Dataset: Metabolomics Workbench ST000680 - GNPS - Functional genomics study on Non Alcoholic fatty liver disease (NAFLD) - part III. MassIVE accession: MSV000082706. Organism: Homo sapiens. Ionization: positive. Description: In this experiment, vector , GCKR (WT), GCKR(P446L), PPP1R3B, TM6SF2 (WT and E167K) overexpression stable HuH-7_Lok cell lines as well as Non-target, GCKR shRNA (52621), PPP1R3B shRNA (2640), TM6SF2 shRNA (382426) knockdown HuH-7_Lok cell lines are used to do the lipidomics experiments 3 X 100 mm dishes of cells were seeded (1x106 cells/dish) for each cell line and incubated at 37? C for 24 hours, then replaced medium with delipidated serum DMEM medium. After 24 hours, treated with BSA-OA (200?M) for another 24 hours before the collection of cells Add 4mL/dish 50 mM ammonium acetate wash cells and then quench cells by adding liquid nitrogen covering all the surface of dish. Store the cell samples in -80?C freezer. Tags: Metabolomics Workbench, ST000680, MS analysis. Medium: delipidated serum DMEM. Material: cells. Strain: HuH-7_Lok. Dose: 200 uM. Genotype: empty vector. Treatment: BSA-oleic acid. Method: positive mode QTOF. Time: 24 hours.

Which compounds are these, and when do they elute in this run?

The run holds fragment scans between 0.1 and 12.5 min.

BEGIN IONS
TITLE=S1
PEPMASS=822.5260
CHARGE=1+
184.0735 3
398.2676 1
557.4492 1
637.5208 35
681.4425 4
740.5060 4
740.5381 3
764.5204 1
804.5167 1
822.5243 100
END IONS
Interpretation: Fragments are those of a phosphatidylserine. Mass fits PS 39:6, C45H76NO10P, as [M+H]+. RT = 5.7 min

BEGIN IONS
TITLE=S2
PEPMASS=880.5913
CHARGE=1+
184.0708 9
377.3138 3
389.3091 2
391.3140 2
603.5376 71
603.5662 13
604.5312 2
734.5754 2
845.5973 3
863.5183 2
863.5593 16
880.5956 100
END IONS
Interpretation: The ion is C45H87NO13P+. Class: Glycerophospholipids. Estimated probability 1.00. RT = 6.0 min.
Fragment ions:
  863.5593 C45H84O13P+ loss of NH3
  880.5956 C45H87NO13P+ (precursor)

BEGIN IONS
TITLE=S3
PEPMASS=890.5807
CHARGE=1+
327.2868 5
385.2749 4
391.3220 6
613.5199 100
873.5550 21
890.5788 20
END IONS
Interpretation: PI 37:4, C46H81O13P, [M+NH4]+; phosphatidylinositol by its class-specific fragments. RT = 5.6 min.
Fragment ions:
  385.2749 C25H37O3+
  391.3220 C25H43O3+
  613.5199 C40H69O4+
  890.5788 C46H85NO13P+ (precursor)

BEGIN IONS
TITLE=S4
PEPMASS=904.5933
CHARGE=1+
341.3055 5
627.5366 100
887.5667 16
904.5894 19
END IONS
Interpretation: Likely formula C47H83O13P ([M+NH4]+, ion C47H87NO13P+). Estimated probability 0.99. RT = 5.9 min.
Fragment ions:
  341.3055 C21H41O3+
  627.5366 C41H71O4+
  887.5667 C47H84O13P+ loss of NH3
  904.5894 C47H87NO13P+ (precursor)

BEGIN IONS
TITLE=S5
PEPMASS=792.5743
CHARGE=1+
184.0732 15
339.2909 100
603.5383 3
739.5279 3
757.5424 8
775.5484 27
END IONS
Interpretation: Likely formula C42H79O10P ([M+NH4]+, ion C42H83NO10P+). Estimated probability 0.97. RT = 5.8 min.
Fragment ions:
  184.0732 C5H15NO4P+
  339.2909 C21H39O3+
  775.5484 C42H80O10P+ loss of NH3

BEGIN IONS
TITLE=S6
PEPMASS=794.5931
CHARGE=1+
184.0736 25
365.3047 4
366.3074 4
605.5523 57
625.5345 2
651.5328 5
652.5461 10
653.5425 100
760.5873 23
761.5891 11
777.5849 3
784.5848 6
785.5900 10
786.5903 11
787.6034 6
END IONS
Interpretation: Precursor ion composition C42H85NO10P+; no structure assigned. RT = 6.6 min.
Fragment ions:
  184.0736 C5H15NO4P+
  365.3047 C23H41O3+
  605.5523 C39H73O4+
  651.5328 C36H76O7P+
  652.5461 C39H75NO4P+

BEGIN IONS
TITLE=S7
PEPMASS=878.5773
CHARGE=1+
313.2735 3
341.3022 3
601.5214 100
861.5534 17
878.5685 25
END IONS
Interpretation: The ion is C45H85NO13P+. Estimated probability 1.00. RT = 5.8 min.
Fragment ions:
  861.5534 C45H82O13P+ loss of NH3
  878.5685 C45H85NO13P+ (precursor)

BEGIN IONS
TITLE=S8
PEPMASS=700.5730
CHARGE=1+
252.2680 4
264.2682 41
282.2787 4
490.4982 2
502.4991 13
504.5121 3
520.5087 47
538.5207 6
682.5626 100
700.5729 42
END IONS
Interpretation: hexosylceramide; HexCer 18:1;O2/16:0; C40H77NO8; [M+H]+. RT = 6.2 min.
Fragment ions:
  264.2682 C18H34N+
  282.2787 C18H36NO+
  502.4991 C34H64NO+
  520.5087 C34H66NO2+
  538.5207 C34H68NO3+
  682.5626 C40H76NO7+ loss of H2O
  700.5729 C40H78NO8+ (precursor)

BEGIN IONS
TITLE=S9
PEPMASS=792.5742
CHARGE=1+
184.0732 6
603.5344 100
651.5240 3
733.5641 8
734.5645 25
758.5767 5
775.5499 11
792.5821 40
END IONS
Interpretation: The ion is C42H83NO10P+. Estimated probability 0.97. RT = 6.1 min.
Fragment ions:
  184.0732 C5H15NO4P+
  603.5344 C39H71O4+
  734.5645 C40H81NO8P+ loss of C2H2O2
  775.5499 C42H80O10P+ loss of NH3
  792.5821 C42H83NO10P+ (precursor)

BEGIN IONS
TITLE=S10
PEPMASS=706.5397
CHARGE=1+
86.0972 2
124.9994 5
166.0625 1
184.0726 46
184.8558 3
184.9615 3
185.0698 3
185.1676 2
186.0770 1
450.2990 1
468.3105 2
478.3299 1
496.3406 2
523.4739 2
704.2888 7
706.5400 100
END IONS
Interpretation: PC 30:0, C38H76NO8P, [M+H]+; phosphatidylcholine by its class-specific fragments. RT = 5.9 min.
Fragment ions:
  86.0972 C5H12N+
  124.9994 C2H6O4P+
  184.0726 C5H15NO4P+
  468.3105 C22H47NO7P+
  496.3406 C24H51NO7P+
  706.5400 C38H77NO8P+ (precursor)

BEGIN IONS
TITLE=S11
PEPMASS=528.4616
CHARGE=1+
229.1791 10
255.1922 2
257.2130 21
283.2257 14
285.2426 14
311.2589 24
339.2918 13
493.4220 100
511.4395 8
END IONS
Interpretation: The ion is C31H62NO5+. Estimated probability 1.00. RT = 6.2 min.
Fragment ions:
  229.1791 C13H25O3+
  257.2130 C18H27N+•
  283.2257 C17H31O3+
  285.2426 C17H33O3+
  311.2589 C19H35O3+
  493.4220 C31H57O4+ loss of H2O + NH3

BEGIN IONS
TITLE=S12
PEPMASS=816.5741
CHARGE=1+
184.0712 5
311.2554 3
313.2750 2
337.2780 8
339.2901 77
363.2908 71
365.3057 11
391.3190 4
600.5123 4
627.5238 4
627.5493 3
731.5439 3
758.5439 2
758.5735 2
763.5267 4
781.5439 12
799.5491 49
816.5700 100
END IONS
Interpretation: Likely formula C44H79O10P ([M+NH4]+, ion C44H83NO10P+). Estimated probability 0.97. RT = 5.6 min.
Fragment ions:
  337.2780 C24H35N+•
  339.2901 C21H39O3+
  363.2908 C23H39O3+
  365.3057 C23H41O3+
  391.3190 C25H43O3+
  763.5267 C44H76O8P+ loss of 2 H2O + NH3
  799.5491 C44H80O10P+ loss of NH3
  816.5700 C44H83NO10P+ (precursor)

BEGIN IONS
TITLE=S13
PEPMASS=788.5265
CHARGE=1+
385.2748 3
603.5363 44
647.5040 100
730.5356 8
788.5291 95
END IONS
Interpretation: Fragments are those of a phosphatidylethanolamine. Mass fits PE 40:8, C45H74NO8P, as [M+H]+. RT = 6.0 min.
Fragment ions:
  603.5363 C39H71O4+
  647.5040 C43H67O4+
  788.5291 C45H75NO8P+ (precursor)

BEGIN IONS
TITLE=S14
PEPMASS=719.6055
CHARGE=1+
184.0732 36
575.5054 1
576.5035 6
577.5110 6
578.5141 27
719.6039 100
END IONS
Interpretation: Lipid: SM 35:0;O2 (C40H83N2O6P, [M+H]+). RT = 6.3 min.
Fragment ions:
  184.0732 C5H15NO4P+
  719.6039 C40H84N2O6P+ (precursor)

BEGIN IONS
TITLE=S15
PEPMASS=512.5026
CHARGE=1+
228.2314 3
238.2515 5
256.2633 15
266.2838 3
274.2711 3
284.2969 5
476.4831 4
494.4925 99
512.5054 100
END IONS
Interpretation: Lipid Cer 32:0;O2 (C32H65NO3, [M+H]+); chains and positions are not fixed. Estimated probability 0.97. RT = 6.5 min.
Fragment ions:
  238.2515 C16H32N+
  256.2633 C16H34NO+
  494.4925 C32H64NO2+ loss of H2O
  512.5054 C32H66NO3+ (precursor)

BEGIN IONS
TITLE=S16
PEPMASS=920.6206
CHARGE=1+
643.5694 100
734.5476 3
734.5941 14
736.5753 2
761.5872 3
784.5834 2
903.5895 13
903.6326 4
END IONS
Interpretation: Formula only (level 4): ion C48H91NO13P+; adduct uncertain. RT = 6.6 min.
Fragment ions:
  734.5941 C44H80NO7+

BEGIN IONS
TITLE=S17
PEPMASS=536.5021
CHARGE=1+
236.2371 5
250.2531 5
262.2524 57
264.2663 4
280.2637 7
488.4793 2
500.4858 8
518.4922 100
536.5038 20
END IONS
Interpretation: Likely formula C34H65NO3 ([M+H]+, ion C34H66NO3+). Estimated probability 1.00. RT = 6.4 min.
Fragment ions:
  236.2371 C16H30N+
  250.2531 C17H32N+
  262.2524 C18H32N+
  280.2637 C18H34NO+
  518.4922 C34H64NO2+ loss of H2O
  536.5038 C34H66NO3+ (precursor)

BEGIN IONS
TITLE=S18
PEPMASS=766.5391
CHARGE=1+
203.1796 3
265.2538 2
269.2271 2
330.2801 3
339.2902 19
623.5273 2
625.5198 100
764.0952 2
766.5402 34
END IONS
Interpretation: [M+H]+ of PE 38:5, C43H76NO8P (rule-based lipid annotation). Sum composition; the individual chains are not resolved. RT = 6.4 min.
Fragment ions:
  339.2902 C21H39O3+
  625.5198 C41H69O4+
  766.5402 C43H77NO8P+ (precursor)

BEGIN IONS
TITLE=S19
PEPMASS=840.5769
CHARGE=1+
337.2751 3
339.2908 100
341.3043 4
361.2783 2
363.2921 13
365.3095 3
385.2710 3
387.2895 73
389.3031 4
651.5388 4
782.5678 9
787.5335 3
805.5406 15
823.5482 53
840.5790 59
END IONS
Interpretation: Likely formula C46H79O10P ([M+NH4]+, ion C46H83NO10P+). Estimated probability 0.99. RT = 5.6 min.
Fragment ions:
  339.2908 C21H39O3+
  341.3043 C21H41O3+
  363.2921 C26H37N+•
  387.2895 C25H39O3+
  389.3031 C25H41O3+
  782.5678 C44H81NO8P+ loss of C2H2O2
  805.5406 C46H78O9P+ loss of H2O + NH3
  823.5482 C46H80O10P+ loss of NH3
  840.5790 C46H83NO10P+ (precursor)

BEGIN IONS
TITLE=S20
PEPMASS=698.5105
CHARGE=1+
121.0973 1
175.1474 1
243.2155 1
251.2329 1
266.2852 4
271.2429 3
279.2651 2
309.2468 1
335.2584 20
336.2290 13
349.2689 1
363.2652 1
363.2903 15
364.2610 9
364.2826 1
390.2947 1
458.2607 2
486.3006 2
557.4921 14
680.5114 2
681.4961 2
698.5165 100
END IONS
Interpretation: Likely formula C39H72NO7P ([M+H]+, ion C39H73NO7P+). Estimated probability 0.94. RT = 6.5 min.
Fragment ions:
  266.2852 C18H36N+
  271.2429 C20H31+
  335.2584 C21H35O3+
  336.2290 C16H35NO4P+
  363.2903 C23H39O3+
  364.2826 C22H38NO3+
  486.3006 C25H45NO6P+
  557.4921 C37H65O3+
  698.5165 C39H73NO7P+ (precursor)

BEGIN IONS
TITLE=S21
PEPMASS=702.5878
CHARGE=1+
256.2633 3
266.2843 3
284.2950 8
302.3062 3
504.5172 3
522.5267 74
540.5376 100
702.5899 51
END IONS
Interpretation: Level 3: C40H79NO8 | [M+H]+ | HexCer 34:0;O2 or isomer. Only the total of carbons and double bonds is known. RT = 6.4 min.
Fragment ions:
  256.2633 C16H34NO+
  266.2843 C18H36N+
  284.2950 C18H38NO+
  522.5267 C34H68NO2+
  540.5376 C34H70NO3+
  702.5899 C40H80NO8+ (precursor)

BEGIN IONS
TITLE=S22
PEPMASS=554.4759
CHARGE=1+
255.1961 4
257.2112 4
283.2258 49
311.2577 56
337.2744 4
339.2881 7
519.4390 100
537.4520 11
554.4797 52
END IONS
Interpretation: Level 3: DG 14:1_16:1 | C33H60O5 | [M+NH4]+. RT = 6.4 min.
Fragment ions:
  257.2112 C15H29O3+
  283.2258 C17H31O3+
  311.2577 C19H35O3+
  339.2881 C21H39O3+
  519.4390 C33H59O4+ loss of H2O + NH3
  537.4520 C33H61O5+ loss of NH3
  554.4797 C33H64NO5+ (precursor)
